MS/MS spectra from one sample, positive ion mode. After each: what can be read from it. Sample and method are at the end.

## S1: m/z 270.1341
strong (>30%): 102.0916 [C5H12NO+] 270.1341 [C13H20NO5+ (precursor)]
medium (5-30%): 58.0657 [C3H8N+] 70.0655 [C4H8N+] 72.0812 [C4H10N+] 74.0604 [C3H8NO+] 84.0810 [C5H10N+] 86.0968 [C5H12N+] 87.0443 [C4H7O2+] 89.0599 [C4H9O2+] 103.0392 [C4H7O3+] 116.0710 [C5H10NO2+] 129.1026 131.0708 [C6H11O3+] 133.0865 [C6H13O3+] 163.0756 [C10H11O2+] 181.0503 [C9H9O4+ loss of C4H11NO] 207.1234 252.1234 [C13H18NO4+ loss of H2O] 253.1295
weak (<5%): 56.0500 [C3H6N+] 60.0449 [C2H6NO+] 85.0649 [C5H9O+] 110.0716 121.0864 [C5H13O3+] 128.1439 135.0810 [C9H11O+] 142.0504 [C6H8NO3+] 154.0867 [C8H12NO2+] 164.0790 166.0870 [C9H12NO2+] 208.0974 [C11H14NO3+ loss of C2H6O2] 224.1289 [C12H18NO3+ loss of CH2O2] 225.1235 235.1179 253.1183
-> Ion C13H20NO5+, likely [M+H]+ of C13H19NO5; structure open. (p = 0.80). Eluted at 1.0 min.

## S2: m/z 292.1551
strong (>30%): 84.0811 [C5H10N+] 86.0967 [C5H12N+] 130.0869 [C6H12NO2+] 292.1545 [C16H22NO4+ (precursor)]
medium (5-30%): 70.0656 [C4H8N+] 72.0813 [C4H10N+] 80.0498 [C5H6N+] 81.0337 [C5H5O+] 85.0650 [C5H9O+] 96.0446 [C5H6NO+] 102.0916 [C5H12NO+] 114.0555 [C5H8NO2+] 116.0710 [C5H10NO2+] 120.0812 [C8H10N+] 122.0717 137.0602 [C8H9O2+] 155.1182 167.0822 179.0707 [C10H11O3+] 183.0811 [C13H11O+] 188.0712 [C11H10NO2+] 202.0902 204.0332 215.1070 [C14H15O2+ loss of C2H7NO2] 248.0930 [C13H14NO4+ loss of C3H8] 250.1293 274.1076 274.1441 [C16H20NO3+ loss of H2O]
weak (<5%): 57.0704 [C4H9+] 83.0493 [C5H7O+] 84.0447 [C4H6NO+] 209.1293 246.1135 [C14H16NO3+ loss of C2H6O] 246.1340 250.8806 276.0883
-> Tentative composition C16H22NO4+. (p = 0.78). Eluted at 1.1 min.

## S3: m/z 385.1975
strong (>30%): 385.1978 [C18H29N2O7+ (precursor)]
medium (5-30%): 70.0656 [C4H8N+] 84.0812 [C5H10N+] 191.1186 [C11H15N2O+] 237.1240 [C12H17N2O3+] 339.1922 [C17H27N2O5+ loss of CH2O2] 340.1960
weak (<5%): 72.0812 [C4H10N+] 81.0338 [C5H5O+] 85.0651 [C5H9O+] 86.0967 [C5H12N+] 88.0395 [C3H6NO2+] 91.8873 110.0715 116.0710 [C5H10NO2+] 129.1028 [C6H13N2O+] 130.0866 [C6H12NO2+] 141.1025 [C7H13N2O+] 156.0771 173.0928 [C7H13N2O3+] 187.1084 [C8H15N2O3+] 203.1037 [C8H15N2O4+] 212.1290 [C11H18NO3+] 215.1394 [C10H19N2O3+] 238.1275 255.1340 [C12H19N2O4+] 293.1875 [C16H25N2O3+ loss of C2H4O4]
-> Level 4: C18H28N2O7 | [M+H]+. Eluted at 1.1 min.

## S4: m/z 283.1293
strong (>30%): 114.0554 [C5H8NO2+] 142.0504 [C6H8NO3+] 238.0716 [C11H12NO5+ loss of C2H7N] 283.1288 [C13H19N2O5+ (precursor)]
medium (5-30%): 55.0548 [C4H7+] 70.0656 [C4H8N+] 72.0812 [C4H10N+] 81.0338 [C5H5O+] 83.0608 [C4H7N2+] 84.0447 [C4H6NO+] 84.0810 [C5H10N+] 86.0967 [C5H12N+] 110.0716 120.0812 [C8H10N+] 123.0923 [C7H11N2+] 130.0868 [C6H12NO2+] 140.0713 [C7H10NO2+] 143.0538 152.0709 [C8H10NO2+] 154.0867 [C8H12NO2+] 160.0761 [C10H10NO+] 164.0709 [C9H10NO2+] 166.0871 [C9H12NO2+] 170.0457 [C7H8NO4+] 183.1133 [C9H15N2O2+] 192.0665 [C10H10NO3+ loss of C3H9NO2] 214.0981 222.0767 [C11H12NO4+ loss of C2H7NO] 235.1082 [C12H15N2O3+ loss of CH4O2] 237.1237 [C12H17N2O3+ loss of CH2O2] 237.1608 238.1077 [C12H16NO4+ loss of CH3NO] 239.0750 239.1500 253.1303 267.1350
-> The ion is C13H19N2O5+. (p = 0.92). Eluted at 1.0 min.

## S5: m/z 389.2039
strong (>30%): 72.0812 [C4H10N+] 84.0447 [C4H6NO+] 86.0967 [C5H12N+] 132.1024 [C6H14NO2+] 149.0238 [C8H5O3+]
medium (5-30%): 57.0705 [C4H9+] 70.0656 [C4H8N+] 71.0860 [C5H11+] 83.0607 [C4H7N2+] 84.0811 [C5H10N+] 101.0712 [C4H9N2O+] 102.0552 [C4H8NO2+] 110.0716 [C5H8N3+] 116.0710 [C5H10NO2+] 129.0664 [C5H9N2O2+] 129.1028 [C6H13N2O+] 130.0504 [C5H8NO3+] 157.1339 [C8H17N2O+] 159.0770 [C6H11N2O3+] 167.0345 [C8H7O4+] 167.0820 [C8H11N2O2+] 187.0723 [C7H11N2O4+] 188.0712 [C11H10NO2+] 195.0771 [C9H11N2O3+] 197.1293 [C10H17N2O2+] 203.1396 [C9H19N2O3+] 212.1037 [C9H14N3O3+] 213.0878 [C9H13N2O4+] 240.0985 [C10H14N3O4+] 241.0822 [C10H13N2O5+] 243.1345 [C11H19N2O4+] 258.1093 [C10H16N3O5+] 371.1930 [C16H27N4O6+ loss of H2O] 389.2031 [C16H29N4O7+ (precursor)]
weak (<5%): 130.0870 [C6H12NO2+] 141.0663 [C6H9N2O2+]
-> Ion C16H29N4O7+, likely [M+H]+ of C16H28N4O7; structure open. (p = 0.90). Eluted at 1.1 min.

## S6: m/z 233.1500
strong (>30%): 72.0812 [C4H10N+] 74.0604 [C3H8NO+] 86.0967 [C5H12N+] 132.1024 [C6H14NO2+] 133.0765 [C8H9N2+]
medium (5-30%): 55.0549 [C4H7+] 56.0500 [C3H6N+] 58.0657 [C3H8N+] 70.0656 [C4H8N+] 73.0845 84.0446 [C4H6NO+] 84.0810 [C5H10N+] 86.0603 [C4H8NO+] 87.1000 101.0599 [C5H9O2+] 101.0712 [C4H9N2O+] 133.1058 153.0913 [C9H13O2+ loss of CH8N2O2] 158.0603 173.1291 [C8H17N2O2+ loss of C2H4O2] 187.1083 [C8H15N2O3+ loss of C2H6O] 187.1447 [C9H19N2O2+ loss of CH2O2] 193.9309 211.9411 215.1394 [C10H19N2O3+ loss of H2O] 220.0848 233.1498 [C10H21N2O4+ (precursor)]
weak (<5%): 75.0638 135.0809 170.9144 188.9251 199.0973
-> The ion is C10H21N2O4+. Likely class: Carboxylic acids and derivatives. May be an in-source fragment. (p = 1.00). Eluted at 1.0 min.

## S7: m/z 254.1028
strong (>30%): 140.0348 [C6H6NO3+] 154.0503 [C7H8NO3+]
medium (5-30%): 55.0548 [C4H7+] 84.0811 [C5H10N+] 101.0600 [C5H9O2+] 112.0396 [C5H6NO2+] 122.0240 [C6H4NO2+] 128.0709 [C6H10NO2+] 132.0814 [C9H10N+] 134.0969 [C9H12N+] 136.0762 [C8H10NO+] 155.0537 160.0760 [C10H10NO+ loss of C2H6O4] 191.1184 192.0662 [C10H10NO3+ loss of C2H6O2] 192.1026 [C11H14NO2+ loss of CH2O3] 195.0660 [C10H11O4+ loss of C2H5NO] 195.1136 208.0973 [C11H14NO3+ loss of CH2O2] 209.1290 227.1759 235.1445 237.1239 254.1027 [C12H16NO5+ (precursor)]
weak (<5%): 70.0657 [C4H8N+] 83.0496 [C5H7O+] 120.0814 [C8H10N+] 126.0557 [C6H8NO2+] 141.0383 166.0872 [C9H12NO2+ loss of C3H4O3] 178.0872 [C10H12NO2+ loss of C2H4O3] 196.0612 [C9H10NO4+ loss of C3H6O] 210.1134 [C11H16NO3+ loss of CO2] 236.0926 [C12H14NO4+ loss of H2O] 237.0762 [C12H13O5+ loss of NH3]
-> Ion C12H16NO5+, likely [M+H]+ of C12H15NO5; structure open. (p = 0.77). Eluted at 1.1 min.

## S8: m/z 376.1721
strong (>30%): 86.0967 [C5H12N+] 132.1024 [C6H14NO2+] 181.0613 [C8H9N2O3+]
medium (5-30%): 56.0501 [C3H6N+] 70.0656 [C4H8N+] 72.0812 [C4H10N+] 74.0604 [C3H8NO+] 84.0447 [C4H6NO+] 84.0810 [C5H10N+] 88.0395 [C3H6NO2+] 100.0758 [C5H10NO+] 102.0553 [C4H8NO2+] 110.0717 [C5H8N3+] 112.0760 [C6H10NO+] 116.0711 [C5H10NO2+] 118.0866 [C5H12NO2+] 128.0713 [C6H10NO2+] 129.0663 [C5H9N2O2+] 129.1028 [C6H13N2O+] 130.0504 [C5H8NO3+] 130.0869 [C6H12NO2+] 136.0761 [C8H10NO+] 139.0508 [C6H7N2O2+] 143.1186 [C7H15N2O+] 159.0917 [C10H11N2+] 188.0711 [C11H10NO2+] 189.1241 [C8H17N2O3+] 199.0723 [C8H11N2O4+] 201.1243 [C9H17N2O3+] 217.0824 [C8H13N2O5+] 227.0667 [C9H11N2O5+] 244.0938 [C9H14N3O5+] 245.0771 [C9H13N2O6+] 247.1294 [C10H19N2O5+] 294.1458 [C14H20N3O4+ loss of CH6O4] 313.1404 [C14H21N2O6+ loss of CH5NO2]
-> Ion C15H26N3O8+, likely [M+H]+ of C15H25N3O8; structure open. Likely class: Polypeptides. (p = 0.97). Eluted at 1.0 min.
Ranked candidates for C15H25N3O8 [M+H]+: Glu-Asp-Ile, CCC(C)C(NC(=O)C(CC(=O)O)NC(=O)C(N)CCC(=O)O)C(=O)O, p=0.06; Glu-Asp-Leu, CC(C)CC(NC(=O)C(CC(=O)O)NC(=O)C(N)CCC(=O)O)C(=O)O, p=0.04; not listed, p=0.90

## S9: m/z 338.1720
strong (>30%): 120.0812 [C8H10N+] 129.1027 [C6H13N2O+] 221.1291 [C12H17N2O2+]
medium (5-30%): 70.0656 [C4H8N+] 72.0812 [C4H10N+] 74.0605 [C3H8NO+] 84.0446 [C4H6NO+] 84.0811 [C5H10N+] 85.0651 [C5H9O+] 86.0967 [C5H12N+] 101.0712 [C4H9N2O+] 111.0444 [C6H7O2+] 121.0846 127.0507 [C5H7N2O2+] 130.0868 [C6H12NO2+] 136.0764 [C8H10NO+] 157.0974 [C7H13N2O2+] 165.0550 [C9H9O3+] 166.0868 [C9H12NO2+] 182.0819 [C9H12NO3+] 191.1184 [C11H15N2O+] 222.1326 249.1237 [C13H17N2O3+ loss of C3H7NO2]
weak (<5%): 223.1086 [C11H15N2O3+]
-> Ion C16H24N3O5+, likely [M+H]+ of C16H23N3O5; structure open. (p = 0.97). Eluted at 1.1 min.
Ranked candidates for C16H23N3O5 [M+H]+: Gly-Val-Tyr, CC(C)C(NC(=O)CN)C(=O)NC(Cc1ccc(O)cc1)C(=O)O, p=0.19; Val-Gly-Tyr, CC(C)C(N)C(=O)NCC(=O)NC(Cc1ccc(O)cc1)C(=O)O, p=0.04; not listed, p=0.77

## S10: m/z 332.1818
strong (>30%): 72.0812 [C4H10N+] 86.0967 [C5H12N+] 173.0927 [C7H13N2O3+] 187.1084 [C8H15N2O3+]
medium (5-30%): 70.0656 [C4H8N+] 84.0447 [C4H6NO+] 84.0810 [C5H10N+] 88.0395 [C3H6NO2+] 102.0552 [C4H8NO2+] 115.0871 [C5H11N2O+] 118.0865 [C5H12NO2+] 123.0444 [C7H7O2+] 127.0870 [C6H11N2O+] 128.0711 [C6H10NO2+] 130.0658 [C9H8N+] 130.0868 [C6H12NO2+] 132.0813 [C9H10N+] 132.1024 [C6H14NO2+] 142.0869 [C7H12NO2+] 143.0821 [C6H11N2O2+] 143.1185 [C7H15N2O+] 144.0810 [C10H10N+] 155.0819 [C7H11N2O2+] 159.0919 [C10H11N2+] 169.0975 [C8H13N2O2+] 170.0604 [C11H8NO+] 188.1118 189.1240 [C8H17N2O3+] 199.1814 [C11H23N2O+] 201.0878 [C8H13N2O4+] 202.0868 [C12H12NO2+] 215.1032 [C9H15N2O4+] 227.1761 [C12H23N2O2+] 285.1815 317.1142
weak (<5%): 221.0926 [C11H13N2O3+]
-> Ion C14H26N3O6+, likely [M+H]+ of C14H25N3O6; structure open. (p = 0.97). Eluted at 1.0 min.
Ranked candidates for C14H25N3O6 [M+H]+: Asp-Val-Val, CC(C)C(NC(=O)C(NC(=O)C(N)CC(=O)O)C(C)C)C(=O)O, p=0.14; not listed, p=0.86

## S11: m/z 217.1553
strong (>30%): 86.0967 [C5H12N+] 101.0713 [C4H9N2O+] 200.1289 [C10H18NO3+ loss of NH3]
medium (5-30%): 56.0501 [C3H6N+] 71.0860 [C5H11+] 72.0812 [C4H10N+] 73.0764 [C3H9N2+] 88.0395 [C3H6NO2+] 99.0806 [C6H11O+] 100.0758 [C5H10NO+] 119.0821 [C4H11N2O2+ loss of C6H10O] 132.0812 [C9H10N+ loss of CH11NO3] 146.0605 154.1230 [C9H16NO+ loss of CH5NO2] 172.1699 181.1340 [C10H17N2O+ loss of 2 H2O] 188.0712 199.1450 [C10H19N2O2+ loss of H2O] 201.1326 217.1550 [C10H21N2O3+ (precursor)]
weak (<5%): 102.0553 [C4H8NO2+] 154.0869 [C8H12NO2+ loss of C2H9NO]
-> Ion C10H21N2O3+, likely [M+H]+ of C10H20N2O3; structure open. Likely class: Carboxylic acids and derivatives. (p = 0.98). Eluted at 1.1 min.
Ranked candidates for C10H20N2O3 [M+H]+: CCCCCC(=O)NC(CCN)C(=O)O (in silico), p=0.21; not listed, p=0.79

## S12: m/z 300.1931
strong (>30%): 70.0656 [C4H8N+] 86.0967 [C5H12N+] 141.1028 [C7H13N2O+] 142.0868 [C7H12NO2+] 229.1553 [C11H21N2O3+ loss of C3H5NO]
medium (5-30%): 72.0812 [C4H10N+] 84.0810 [C5H10N+] 116.0710 [C5H10NO2+] 158.1182 [C8H16NO2+] 159.1134 [C7H15N2O2+] 169.0977 [C8H13N2O2+] 184.0432 199.1812 [C11H23N2O+] 211.1082 [C10H15N2O3+ loss of C4H11NO] 230.1589 241.1553 [C12H21N2O3+ loss of C2H5NO] 269.1136 283.1288 300.1928 [C14H26N3O4+ (precursor)]
weak (<5%): 58.0658 [C3H8N+] 129.1030 [C6H13N2O+] 254.1870 [C13H24N3O2+ loss of CH2O2]
-> The ion is C14H26N3O4+. (p = 1.00). Eluted at 1.1 min.

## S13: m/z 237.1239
strong (>30%): 114.0553 120.0812 [C8H10N+] 142.0504 166.0867 [C9H12NO2+ loss of C3H5NO]
medium (5-30%): 84.0447 121.0845 164.0709 167.0900 191.1185 [C11H15N2O+ loss of CH2O2] 192.0661 237.1238 [C12H17N2O3+ (precursor)]
-> [M+H]+ of C12H16N2O3. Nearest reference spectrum Ala-phe, CC(N)C(=O)NC(Cc1ccccc1)C(=O)O; the fit is partial, so an isomer is as likely. Eluted at 1.0 min.

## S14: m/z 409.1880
strong (>30%): 188.0713 [C11H10NO2+] 205.0979 [C11H13N2O2+]
medium (5-30%): 136.0763 [C8H10NO+] 146.0606 [C9H8NO+] 189.0748
weak (<5%): 86.0967 [C5H12N+] 206.1016 235.1082 [C12H15N2O3+]
-> The ion is C22H25N4O4+. (p = 0.99). Eluted at 1.0 min.
Ranked candidates for C11H12N2O2 [2M+H]+: Tryptophan, NC(Cc1c[nH]c2ccccc12)C(=O)O, p=0.30; not listed, p=0.70

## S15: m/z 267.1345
strong (>30%): 74.0604 [C3H8NO+] 120.0812 [C8H10N+] 166.0867 [C9H12NO2+] 267.1342 [C13H19N2O4+ (precursor)]
medium (5-30%): 56.0501 [C3H6N+] 70.0655 [C4H8N+] 72.0812 [C4H10N+] 84.0811 [C5H10N+] 114.0918 122.0717 167.0819 167.0900 221.1289 [C12H17N2O2+ loss of CH2O2] 227.0669 249.1237 [C13H17N2O3+ loss of H2O] 251.1757 255.0615
weak (<5%): 58.0657 [C3H8N+] 113.9640 209.1292
-> C13H18N2O4, [M+H]+: H-Thr-Phe-OH or an isomer (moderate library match). CC(O)C(N)C(=O)NC(Cc1ccccc1)C(=O)O. Eluted at 1.1 min.

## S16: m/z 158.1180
strong (>30%): 140.1076 [C8H14NO+ loss of H2O] 158.1179 [C8H16NO2+ (precursor)]
medium (5-30%): 55.9350 72.0812 [C4H10N+ loss of C4H6O2] 72.9375 78.9974 97.0079 106.9923 112.1124 [C7H14N+ loss of CH2O2] 113.9641 125.0030 128.9512 131.9747 132.0813 135.9460 141.1108
weak (<5%): 74.0604 [C3H8NO+ loss of C5H8O] 130.0657
-> The ion is C8H16NO2+. (p = 1.00). Eluted at 1.0 min.

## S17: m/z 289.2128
strong (>30%): 84.0811 [C5H10N+] 130.0868 [C6H12NO2+] 289.2128 [C14H29N2O4+ (precursor)]
medium (5-30%): 57.0705 [C4H9+] 72.0812 [C4H10N+] 74.0604 [C3H8NO+] 81.0338 [C5H5O+] 86.0967 [C5H12N+] 124.1125 [C8H14N+] 142.1232 [C8H16NO+] 169.1340 [C9H17N2O+] 187.1448 [C9H19N2O2+] 205.1554 [C9H21N2O3+ loss of C5H8O] 253.1916 [C14H25N2O2+ loss of 2 H2O] 271.1082 271.2022 [C14H27N2O3+ loss of H2O]
weak (<5%): 70.0655 [C4H8N+] 85.0651 [C5H9O+] 85.0842 111.0080 [C5H3O3+] 126.1282 [C8H16N+] 128.0711 [C6H10NO2+] 129.1026 [C6H13N2O+] 131.0822 [C5H11N2O2+] 132.1024 [C6H14NO2+] 141.1392 [C8H17N2+] 143.1183 [C7H15N2O+] 152.0712 [C8H10NO2+] 159.0767 [C6H11N2O3+] 160.1335 [C8H18NO2+] 189.1239 [C8H17N2O3+] 206.1587 243.1497 244.1186 261.0552 261.0764
-> Ion C14H29N2O4+, likely [M+H]+ of C14H28N2O4; structure open. (p = 0.95). Eluted at 1.1 min.

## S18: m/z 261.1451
strong (>30%): 86.0967 [C5H12N+] 132.1025 [C6H14NO2+]
medium (5-30%): 84.0447 [C4H6NO+] 130.0504 [C5H8NO3+] 150.0588 198.1133 [C10H16NO3+ loss of CH5NO2] 244.1186 [C11H18NO5+ loss of NH3] 261.1454 [C11H21N2O5+ (precursor)]
-> Putatively gamma-Glutamylleucine (C11H20N2O5, [M+H]+): CC(C)CC(NC(=O)CCC(N)C(=O)O)C(=O)O No standard was run, so an isomer is possible. Eluted at 1.1 min.

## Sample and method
Source: Homo sapiens
MS platform: Q Exactive
Treatment: omnivore diet
Extract: methanol-water (1:1)
Material: feces
Method: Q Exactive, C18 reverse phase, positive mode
Material form: lyophilized
Data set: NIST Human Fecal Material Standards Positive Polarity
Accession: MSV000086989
